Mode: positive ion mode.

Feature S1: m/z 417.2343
strong (>30%): 72.0810 [C4H10N+] 86.0965 [C5H12N+]
medium (5-30%): 70.0654 [C4H8N+] 84.0447 [C4H6NO+] 84.0810 [C5H10N+] 114.0661 [C4H8N3O+] 129.1022 [C6H13N2O+] 130.0868 [C6H12NO2+] 132.0657 [C5H10NO3+] 185.1647 [C10H21N2O+] 201.1241 [C9H17N2O3+] 229.1190 [C10H17N2O4+ (C8H16N2O3 lost)]
weak (<5%): 56.0502 64.0015 74.0602 85.0278 86.0604 87.0998 101.0708 [C4H9N2O+] 118.0869 120.0803 122.8956 136.0761 140.0696 143.1179 147.1132 [C6H15N2O2+] 155.0823 171.1132 [C8H15N2O2+] 173.0563 173.1305 183.1133 189.1233 205.0819 213.1591 258.1455 399.4709
ID: Likely formula C18H32N4O7 ([M+H]+, ion C18H33N4O7+). RT 55 s.

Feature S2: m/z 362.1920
strong (>30%): 70.0655 [C4H8N+] 84.0810 [C5H10N+] 86.0965 [C5H12N+] 132.1019 [C6H14NO2+]
medium (5-30%): 70.0291 [C3H4NO+] 72.0812 [C4H10N+] 74.0603 [C3H8NO+] 84.0445 [C4H6NO+] 87.1000 88.0394 [C3H6NO2+] 101.0707 [C4H9N2O+] 102.0548 [C4H8NO2+] 110.0714 [C5H8N3+] 114.0663 [C4H8N3O+] 116.0708 [C5H10NO2+] 118.0864 [C5H12NO2+] 120.0808 [C8H10N+] 129.1023 [C6H13N2O+] 130.0865 [C6H12NO2+] 140.0706 [C7H10NO2+] 147.1127 [C6H15N2O2+] 156.0773 [C6H10N3O2+] 185.0924 [C8H13N2O3+ (C7H15NO4 lost)] 187.1454 197.1297 200.1283 [C10H18NO3+ (C5H10N2O4 lost)] 201.1233 [C9H17N2O3+ (C6H11NO4 lost)] 203.1029 [C8H15N2O4+ (C7H13NO3 lost)] 213.0871 [C9H13N2O4+ (C6H15NO3 lost)] 231.0973 [C9H15N2O5+ (C6H13NO2 lost)] 243.1336 [C11H19N2O4+ (C4H9NO3 lost)] 309.1798
weak (<5%): 143.1178 [C7H15N2O+] 185.0558 [C7H9N2O4+ (C8H19NO3 lost)] 219.1343 [C9H19N2O4+ (C6H9NO3 lost)] 231.0607 [C8H11N2O6+ (C7H17NO lost)]
ID: Likely formula C15H27N3O7 ([M+H]+, ion C15H28N3O7+). RT 57 s.

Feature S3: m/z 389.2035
strong (>30%): 72.0810 [C4H10N+] 84.0444 [C4H6NO+] 86.0966 [C5H12N+] 132.1021 [C6H14NO2+]
medium (5-30%): 70.0655 [C4H8N+] 83.0607 [C4H7N2+] 84.0809 [C5H10N+] 101.0710 [C4H9N2O+] 102.0550 [C4H8NO2+] 129.0658 [C5H9N2O2+] 129.1024 [C6H13N2O+] 130.0865 [C6H12NO2+] 143.1180 [C7H15N2O+] 171.1126 [C8H15N2O2+] 185.1652 [C10H21N2O+] 195.0772 [C9H11N2O3+ (C7H18N2O4 lost)] 197.1287 [C10H17N2O2+ (C6H12N2O5 lost)] 212.1033 [C9H14N3O3+ (C7H15NO4 lost)] 213.0864 [C9H13N2O4+ (C7H16N2O3 lost)] 240.0974 [C10H14N3O4+ (C6H15NO3 lost)] 241.0825 [C10H13N2O5+ (C6H16N2O2 lost)] 243.1351 [C11H19N2O4+ (C5H10N2O3 lost)] 258.1088 [C10H16N3O5+ (C6H13NO2 lost)] 371.1937 [C16H27N4O6+ (H2O lost)]
weak (<5%): 110.0715 [C5H8N3+] 116.0707 120.0808 130.0500 [C5H8NO3+] 141.0658 147.0769 167.0817 [C8H11N2O2+] 187.0720 [C7H11N2O4+] 187.1081 189.1234 201.1241 230.1132 [C9H16N3O4+ (C7H13NO3 lost)]
ID: Likely formula C16H28N4O7 ([M+H]+, ion C16H29N4O7+). RT 58 s.
Ranked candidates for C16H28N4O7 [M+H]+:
  Gln-Glu-Ile, CCC(C)C(NC(=O)C(CCC(=O)O)NC(=O)C(N)CCC(N)=O)C(=O)O (0.06)
  Glu-Gln-Ile, CCC(C)C(NC(=O)C(CCC(N)=O)NC(=O)C(N)CCC(=O)O)C(=O)O (0.04)
  something else (0.90)

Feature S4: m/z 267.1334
strong (>30%): 74.0603 [C3H8NO+ (C10H11NO3 lost)] 120.0808 [C8H10N+ phenylalanine immonium] 166.0864 [C9H12NO2+ (*NC(Cc1ccccc1)C(=O)O)]
medium (5-30%): 56.0500 [C3H6N+] 70.0655 [C4H8N+ (C9H11NO4 lost)] 72.0811 [C4H10N+ (C9H9NO4 lost)] 84.0446 [C4H6NO+ (C9H13NO3 lost)] 84.0810 [C5H10N+ (C8H9NO4 lost)] 86.0965 [C5H12N+ (C8H7NO4 lost)] 129.1022 [C6H13N2O+ (C7H6O3 lost)] 130.0865 [C6H12NO2+ (C7H7NO2 lost)] 137.0595 [C8H9O2+ (C5H10N2O2 lost)] 221.1291 [C12H17N2O2+ (CH2O2 lost)] 249.1228 [C13H17N2O3+ (H2O lost)] 250.1435 267.1337 [precursor]
weak (<5%): 58.0656 [C3H8N+] 69.0703 [C5H9+ (C8H10N2O4 lost)] 87.0444 101.0710 [C4H9N2O+ (C9H10O3 lost)] 104.0531 110.0714 112.0763 112.0865 113.9637 114.0666 121.0842 122.0717 136.0759 [C8H10NO+ (C5H9NO3 lost)] 147.1127 [C6H15N2O2+ (C7H4O2 lost)] 158.0946 175.1193 179.0709 [C10H11O3+ (C3H8N2O lost)] 209.1281 229.1151 251.1481
ID: H-Thr-Phe-OH, C13H18N2O4, [M+H]+, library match (level 2). SMILES CC(O)C(N)C(=O)NC(Cc1ccccc1)C(=O)O. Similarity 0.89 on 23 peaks. RT 59 s.

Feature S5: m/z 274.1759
strong (>30%): 72.0811 [C4H10N+] 84.0809 [C5H10N+ (C7H14N2O4 lost)] 86.0965 [C5H12N+ (C7H12N2O4 lost)] 115.0867 [C5H11N2O+ (C7H13NO3 lost)] 157.1340 [C8H17N2O+ (C4H7NO3 lost)] 256.1906
medium (5-30%): 70.0655 [C4H8N+] 84.9598 116.0706 [C5H10NO2+ (C7H14N2O2 lost)] 120.0807 [C8H10N+ (C4H14N2O4 lost)] 121.0648 [C8H9O+ (C4H15N3O3 lost)] 126.0222 129.1022 [C6H13N2O+ (C6H11NO3 lost)] 130.0864 [C6H12NO2+ (C6H12N2O2 lost)] 132.1021 [C6H14NO2+ (C6H10N2O2 lost)] 136.0759 [C8H10NO+ (C4H14N2O3 lost)] 143.0812 [C6H11N2O2+ (C6H13NO2 lost)] 143.1181 [C7H15N2O+ (C5H9NO3 lost)] 149.0600 [C9H9O2+ (C3H15N3O2 lost)] 185.1292 [C9H17N2O2+ (C3H7NO2 lost)] 196.1696 203.1406 232.9282 250.9388 274.1765 [precursor]
weak (<5%): 56.0500 [C3H6N+] 60.0448 [C2H6NO+] 100.0761 114.0664 147.1126 [C6H15N2O2+ (C6H9NO2 lost)] 161.0923 [C6H13N2O3+ (C6H11NO lost)] 173.1288 [C8H17N2O2+ (C4H7NO2 lost)] 175.1192 194.1906 204.9334 238.1797
ID: Likely formula C12H23N3O4 ([M+H]+, ion C12H24N3O4+). RT 62 s.

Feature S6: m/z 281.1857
strong (>30%): 72.0811 [C4H10N+] 86.0966 [C5H12N+ (C10H13NO3 lost)] 120.0808 [C8H10N+ (C7H15NO3 lost)] 137.0598 [C8H9O2+ (C7H16N2O lost)] 281.1859 [precursor]
medium (5-30%): 70.0654 [C4H8N+] 84.0810 [C5H10N+ (C10H15NO3 lost)] 87.0440 [C4H7O2+ (C11H18N2O lost)] 88.0395 [C3H6NO2+ (C12H19NO lost)] 103.1230 [C5H15N2+ (C10H10O3 lost)] 129.1023 [C6H13N2O+ (C9H12O2 lost)] 136.0757 [C8H10NO+ (C7H15NO2 lost)] 166.0868 [C9H12NO2+ (C6H13NO lost)] 168.1133 174.9690 195.1126 [C10H15N2O2+ (C5H10O lost)] 200.0710 235.1076 246.0762 264.1584 [C15H22NO3+ (NH3 lost)]
weak (<5%): 55.0547 69.0702 [C5H9+] 70.0291 [C3H4NO+] 84.0447 110.0714 114.0660 116.0710 121.0844 130.0865 147.1133 165.0552 175.0867 177.1026 179.0706 [C10H11O3+ (C5H14N2 lost)] 221.0922 245.0907
ID: Likely formula C15H24N2O3 ([M+H]+, ion C15H25N2O3+). RT 66 s.
Ranked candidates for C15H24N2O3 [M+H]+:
  COc1cc(CCC(=O)NCCCCCN)ccc1O (in silico) (0.19)
  something else (0.81)

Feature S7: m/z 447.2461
strong (>30%): 72.0811 [C4H10N+] 86.0966 [C5H12N+] 201.1236 [C9H17N2O3+] 229.1184 [C10H17N2O4+]
medium (5-30%): 70.0655 [C4H8N+] 84.0446 [C4H6NO+] 84.0809 [C5H10N+] 102.0550 [C4H8NO2+] 130.0865 [C6H12NO2+] 219.1345 [C9H19N2O4+] 303.1366
weak (<5%): 74.0605 129.0839 132.1019 147.0764 149.9222 173.1290 183.1113 197.1283 [C10H17N2O2+] 215.1392 230.0779 [C8H12N3O5+]
ID: Likely formula C19H34N4O8 ([M+H]+, ion C19H35N4O8+). Class: Polypeptides. RT 67 s.
Ranked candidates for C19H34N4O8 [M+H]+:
  CCC(C)C(NC(=O)C(CCC(=O)O)NC(=O)C(N)C(C)C)C(=O)NC(CO)C(=O)O (in silico) (0.16)
  something else (0.84)

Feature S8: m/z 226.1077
strong (>30%): 180.1017 [C10H14NO2+ (CH2O2 lost)] 226.1070 [precursor]
medium (5-30%): 84.0809 [C5H10N+ (C6H6O4 lost)] 86.0967 [C5H12N+ (C6H4O4 lost)] 91.0543 [C7H7+ (C4H9NO4 lost)] 119.0856 [C9H11+ (C2H5NO4 lost)] 120.0810 [C8H10N+ (C3H6O4 lost)] 134.0965 [C9H12N+ (C2H4O4 lost)] 147.0808 [C10H11O+ (CH5NO3 lost)] 161.1078 181.1449 202.0161 208.0957
weak (<5%): 70.0655 [C4H8N+ (C7H8O4 lost)] 74.0714 83.0491 93.0700 95.0493 [C6H7O+ (C5H9NO3 lost)] 105.0701 [C8H9+ (C3H7NO4 lost)] 109.0653 110.0712 113.9633 116.9727 121.0852 129.0694 131.0853 136.0757 143.0853 163.0513 179.0005 184.0053 184.9694 196.1218 196.8447 207.1125 208.9434
ID: Likely formula C11H15NO4 ([M+H]+, ion C11H16NO4+). Class: Carboxylic acids and derivatives. RT 70 s.

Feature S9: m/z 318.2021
strong (>30%): 70.0655 [C4H8N+] 72.0811 [C4H10N+] 84.0810 [C5H10N+] 86.0966 [C5H12N+] 110.0714 [C5H8N3+] 128.1071 [C7H14NO+ (C7H14N2O4 lost)] 130.0864 [C6H12NO2+ (C8H16N2O3 lost)] 173.1287 [C8H17N2O2+ (C6H11NO3 lost)] 201.1234 [C9H17N2O3+ (C5H11NO2 lost)] 219.1355
medium (5-30%): 56.0499 [C3H6N+] 74.0602 [C3H8NO+] 84.0447 [C4H6NO+] 101.0712 [C4H9N2O+] 104.0529 113.0706 [C5H9N2O+] 116.0708 [C5H10NO2+] 118.0863 [C5H12NO2+] 120.0809 [C8H10N+ (C6H18N2O5 lost)] 129.1021 [C6H13N2O+ (C8H15NO4 lost)] 130.0498 [C5H8NO3+ (C9H20N2O2 lost)] 132.1020 [C6H14NO2+ (C8H14N2O3 lost)] 136.0762 [C8H10NO+ (C6H18N2O4 lost)] 138.0915 [C8H12NO+ (C6H16N2O4 lost)] 143.0826 143.1180 [C7H15N2O+ (C7H13NO4 lost)] 147.1125 [C6H15N2O2+ (C8H13NO3 lost)] 157.0758 [C10H9N2+ (C4H19NO5 lost)] 159.0767 [C6H11N2O3+ (C8H17NO2 lost)] 175.1196 183.1132 [C9H15N2O2+ (C5H13NO3 lost)] 185.0705 255.1325 300.1338
weak (<5%): 157.1336 [C8H17N2O+ (C6H11NO4 lost)] 158.0940
ID: Likely formula C14H27N3O5 ([M+H]+, ion C14H28N3O5+). RT 71 s.

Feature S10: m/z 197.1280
strong (>30%): 84.0809 [C5H10N+ (C5H7NO2 lost)] 120.0809 [C8H10N+ (C2H7NO2 lost)] 129.1025 [C6H13N2O+ (C4H4O lost)] 197.1292 [precursor]
medium (5-30%): 67.0548 [C5H7+ (C5H10N2O2 lost)] 72.0811 [C4H10N+ (C6H7NO2 lost)] 83.0608 [C4H7N2+ (C6H10O2 lost)] 86.0967 [C5H12N+ (C5H5NO2 lost)] 108.0442 [C6H6NO+ (C4H11NO lost)] 109.0650 [C7H9O+ (C3H8N2O lost)] 113.9633 126.9558 133.0645 [C9H9O+ (CH8N2O lost)] 136.0393 136.0756 [C8H10NO+ (C2H7NO lost)] 137.0600 [C8H9O2+ (C2H8N2 lost)] 144.9656 151.0869 [C8H11N2O+ (C2H6O lost)] 152.0709 [C8H10NO2+ (C2H7N lost)] 153.1022 [C8H13N2O+ (C2H4O lost)] 154.0862 [C8H12NO2+ (C2H5N lost)] 166.0866 [C9H12NO2+ (CH5N lost)] 174.9846 179.1182 [C10H15N2O+ (H2O lost)] 180.0645
weak (<5%): 70.0654 [C4H8N+ (C6H9NO2 lost)] 89.0596
ID: The ion is C10H17N2O2+. RT 71 s.

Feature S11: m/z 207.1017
strong (>30%): 119.0856 [C9H11+ (C3H4O3 lost)] 129.0699 [C10H9+ (C2H6O3 lost)] 143.0857 [C11H11+ (CH2O2 + H2O lost)] 147.0805 [C10H11O+ (C2H4O2 lost)]
medium (5-30%): 67.0546 [C5H7+ (C7H8O3 lost)] 84.0809 84.9598 91.0542 [C7H7+ (C5H8O3 lost)] 105.0699 [C8H9+ (C4H6O3 lost)] 117.0701 [C9H9+ (C3H6O3 lost)] 128.0621 145.0649 [C10H9O+ (C2H6O2 lost)] 153.0702 [C12H9+ (3 H2O lost)] 161.0962 [C11H13O+ (CH2O2 lost)] 165.0914 [C10H13O2+ (C2H2O lost)] 171.0805 [C12H11O+ (2 H2O lost)] 184.9692 189.0740 189.0911 [C12H13O2+ (H2O lost)] 207.1013 [precursor]
weak (<5%): 79.0544 83.0493 95.0493 107.0493 119.0493 121.0647 [C8H9O+ (C4H6O2 lost)] 123.0439 133.1011 [C10H13+ (C2H2O3 lost)] 145.0849 147.0434 148.0842 149.0599 161.0597 [C10H9O2+ (C2H6O lost)] 162.0553 163.0753 165.0546
ID: The ion is C12H15O3+. RT 72 s.
Ranked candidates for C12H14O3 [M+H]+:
  CC(=O)C=CC=CC=CC1CCC(=O)O1 (in silico) (0.06)
  1,5,5a,6,7,8a,9,9a-octahydroazuleno[6,7-b]furan-2,8-dione, O=C1CC2CC3C(=O)CCC3CC=C2O1 (0.06)
  something else (0.88)

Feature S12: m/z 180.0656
strong (>30%): 108.0444 [C6H6NO+ (C3H4O2 lost)] 120.0808 152.0707 [C8H10NO2+ (CO lost)]
medium (5-30%): 72.0811 80.0497 [C5H6N+ (C4H4O3 lost)] 84.0809 86.0964 106.0652 [C7H8N+ (C2H2O3 lost)] 111.9685 121.0649 [C8H9O+ (CHNO2 lost)] 134.0601 [C8H8NO+ (CH2O2 lost)]
weak (<5%): 79.0545 109.0478 109.0762 121.0841 124.0398 129.1024 129.9791 153.0747 157.9742 180.0658 [precursor]
ID: The ion is C9H10NO3+. RT 73 s.
Ranked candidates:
  2-[2-formyl-5-(hydroxymethyl)pyrrol-1-yl]propanoic acid, CC(C(=O)O)n1c(C=O)ccc1CO as [M+H-H2O]+ (in silico) (0.12)
  CC1C(=O)OCc2ccc(C=O)n21 as [M+H]+ (0.08)
  something else (0.80)

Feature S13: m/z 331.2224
strong (>30%): 84.0809 [C5H10N+] 86.0965 [C5H12N+] 130.0864 [C6H12NO2+] 331.2234 [precursor]
medium (5-30%): 70.0655 [C4H8N+] 72.0810 [C4H10N+] 120.0810 [C8H10N+] 129.1023 [C6H13N2O+] 147.1127 [C6H15N2O2+ (C10H16O3 lost)] 149.0598 [C9H9O2+ (C7H22N2O3 lost)] 155.0815 [C7H11N2O2+ (C9H20O3 lost)] 199.1810 [C11H23N2O+ (C5H8O4 lost)] 268.1912 [C15H26NO3+ (CH5NO2 lost)]
weak (<5%): 56.0500 60.0449 76.0621 84.0444 86.0602 101.0713 102.0549 110.0713 116.0707 128.0704 131.0901 132.1019 [C6H14NO2+ (C10H17NO3 lost)] 136.0759 143.1179 157.1340 [C8H17N2O+ (C8H14O4 lost)] 166.1225 171.1129 183.1504 187.1072 215.1404 227.1761 229.1545 286.1057
ID: Likely formula C16H30N2O5 ([M+H]+, ion C16H31N2O5+). Class: Carboxylic acids and derivatives. RT 74 s.
Ranked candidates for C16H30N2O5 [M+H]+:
  NC(CCCCNC(=O)CCCCCCCCC(=O)O)C(=O)O (in silico) (0.12)
  NCCCCC(NC(=O)CCCCCCCCC(=O)O)C(=O)O (in silico) (0.07)
  something else (0.81)

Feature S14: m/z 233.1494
strong (>30%): 72.0810 [C4H10N+ (C6H11NO4 lost)] 74.0604 [C3H8NO+ (C7H13NO3 lost)] 84.0810 [C5H10N+ (C5H11NO4 lost)] 84.9596 86.0966 [C5H12N+ (C5H9NO4 lost)]
medium (5-30%): 56.0500 [C3H6N+ (C7H15NO4 lost)] 69.0704 [C5H9+ (C5H12N2O4 lost)] 70.0655 [C4H8N+ (C6H13NO4 lost)] 73.0844 84.0447 [C4H6NO+ (C6H15NO3 lost)] 102.0551 [C4H8NO2+ (C6H13NO2 lost)] 102.9700 114.0660 120.0809 [C8H10N+ (C2H11NO4 lost)] 130.0670 130.0864 [C6H12NO2+ (C4H9NO2 lost)] 132.1019 [C6H14NO2+ (C4H7NO2 lost)] 150.1870 158.9275 172.0952 176.9387 187.0091 187.1443 [C9H19N2O2+ (CH2O2 lost)] 188.0703 190.1340 204.9332 210.0240 210.9515 222.9441 228.9610
weak (<5%): 50.0502 59.9591 107.0943
ID: Likely formula C10H20N2O4 ([M+H]+, ion C10H21N2O4+). RT 77 s.
Ranked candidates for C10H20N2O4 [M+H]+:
  Threonylleucine, CC(C)CC(NC(=O)C(N)C(C)O)C(=O)O (0.17)
  Thr-Ile, CCC(C)C(NC(=O)C(N)C(C)O)C(=O)O (0.08)
  something else (0.75)

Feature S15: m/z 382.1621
strong (>30%): 70.0655 [C4H8N+] 72.0811 [C4H10N+] 84.0809 [C5H10N+] 86.0965 [C5H12N+] 110.0713 [C5H8N3+] 120.0806 [C8H10N+] 126.0549 [C6H8NO2+] 144.0656 [C6H10NO3+] 154.0498 [C7H8NO3+] 166.0866 [C9H12NO2+] 171.0762 [C7H11N2O3+] 189.0869 [C7H13N2O4+ (C10H11NO3 lost)] 217.0817 [C8H13N2O5+ (C9H11NO2 lost)] 223.1555 251.1504 [C14H21NO3+•]
medium (5-30%): 60.0449 [C2H6NO+] 74.0604 [C3H8NO+] 84.0446 [C4H6NO+] 87.0552 [C3H7N2O+] 102.0547 [C4H8NO2+] 114.0664 [C4H8N3O+] 127.0391 [C6H7O3+] 129.0663 [C5H9N2O2+] 129.1020 [C6H13N2O+] 136.0757 [C8H10NO+] 138.0547 [C7H8NO2+] 138.0663 [C6H8N3O+] 140.0684 141.0827 153.0662 [C7H9N2O2+] 173.1279 [C8H17N2O2+] 178.1342 [C10H16N3+] 182.0811 [C9H12NO3+] 199.0711 [C8H11N2O4+ (C9H13NO3 lost)] 201.1235 [C9H17N2O3+ (C8H7NO4 lost)] 237.1236 [C12H17N2O3+ (C5H7NO4 lost)]
ID: Likely formula C17H23N3O7 ([M+H]+, ion C17H24N3O7+). RT 78 s.
Ranked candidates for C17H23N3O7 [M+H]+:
  Ser-Glu-Phe, NC(CO)C(=O)NC(CCC(=O)O)C(=O)NC(Cc1ccccc1)C(=O)O (0.48)
  something else (0.52)

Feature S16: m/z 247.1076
strong (>30%): 156.0810 [C11H10N+ (C2H5NO3 lost)] 230.0814 [C13H12NO3+ (NH3 lost)]
medium (5-30%): 72.0811 [C4H10N+ (C9H5NO3 lost)] 84.0809 [C5H10N+ (C8H5NO3 lost)] 86.0965 120.0810 [C8H10N+ (C5H5NO3 lost)] 129.1023 130.0651 [C9H8N+ (C4H7NO3 lost)] 132.0810 [C9H10N+ (C4H5NO3 lost)] 144.0812 [C10H10N+ (C3H5NO3 lost)] 146.0599 [C9H8NO+ (C4H7NO2 lost)] 157.0846 160.0757 [C10H10NO+ (C3H5NO2 lost)] 170.0605 [C11H8NO+ (C2H7NO2 lost)] 174.0914 [C11H12NO+ (C2H3NO2 lost)] 184.0756 [C12H10NO+ (CH5NO2 lost)] 188.0713 [C11H10NO2+ (C2H5NO lost)] 202.0872 [C12H12NO2+ (CH3NO lost)] 229.0975 [C13H13N2O2+ (H2O lost)]
weak (<5%): 70.0654 74.0605 108.9503 110.0712 112.1119 121.0844 129.0694 134.0816 144.8188 155.1182 158.0961 168.0806 175.1199 202.1341 212.0710 224.0022 224.9282
ID: Likely formula C13H14N2O3 ([M+H]+, ion C13H15N2O3+). RT 80 s.
Ranked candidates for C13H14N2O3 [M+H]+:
  O=C(O)C1Cc2c([nH]c3ccccc23)C(CO)N1 (0.43)
  2-amino-5-(1H-indol-3-yl)-4-oxopentanoic acid, NC(CC(=O)Cc1c[nH]c2ccccc12)C(=O)O (0.04)
  something else (0.53)

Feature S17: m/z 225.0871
strong (>30%): 207.0770 [C10H11N2O3+ (H2O lost)]
medium (5-30%): 84.0810 [C5H10N+ (C5H3NO4 lost)] 86.0965 107.0857 [C8H11+ (C2H2N2O4 lost)] 120.0809 [C8H10N+ (C2H3NO4 lost)] 133.0760 [C8H9N2+ (C2H4O4 lost)] 155.9749 161.1326 162.0552 [C9H8NO2+ (CH5NO2 lost)] 177.9568 179.0822 [C9H11N2O2+ (CH2O2 lost)] 208.0600 [C10H10NO4+ (NH3 lost)] 225.0887 [precursor]
weak (<5%): 70.0657 105.0698 113.9636 119.0855 121.0284 126.0552 131.9740 136.0763 155.0701 161.0603 163.0743 165.0670 178.9998 179.0688 180.0864 180.1006 182.0819 183.0779 189.0550 200.9729 202.0165 207.1377 208.0797
ID: Likely formula C10H12N2O4 ([M+H]+, ion C10H13N2O4+). RT 84 s.

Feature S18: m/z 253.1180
strong (>30%): 70.0655 [C4H8N+ (C8H9NO4 lost)] 84.0809 [C5H10N+ (C7H7NO4 lost)] 86.0966 [C5H12N+ (C7H5NO4 lost)] 162.0549 [C9H8NO2+ (C3H9NO2 lost)] 208.0606 [C10H10NO4+ (C2H7N lost)]
medium (5-30%): 54.0508 56.0504 [C3H6N+ (C9H11NO4 lost)] 60.0449 [C2H6NO+ (C10H11NO3 lost)] 69.0701 [C5H9+ (C7H8N2O4 lost)] 72.0811 [C4H10N+ (C8H7NO4 lost)] 87.0439 [C4H7O2+ (C8H10N2O2 lost)] 87.0998 98.0830 99.9875 110.9815 116.0707 [C5H10NO2+ (C7H7NO2 lost)] 120.0807 [C8H10N+ (C4H7NO4 lost)] 129.1022 [C6H13N2O+ (C6H4O3 lost)] 130.0862 [C6H12NO2+ (C6H5NO2 lost)] 147.1134 166.0867 [C9H12NO2+ (C3H5NO2 lost)] 190.0497 [C10H8NO3+ (C2H9NO lost)]
ID: The ion is C12H17N2O4+. RT 89 s.
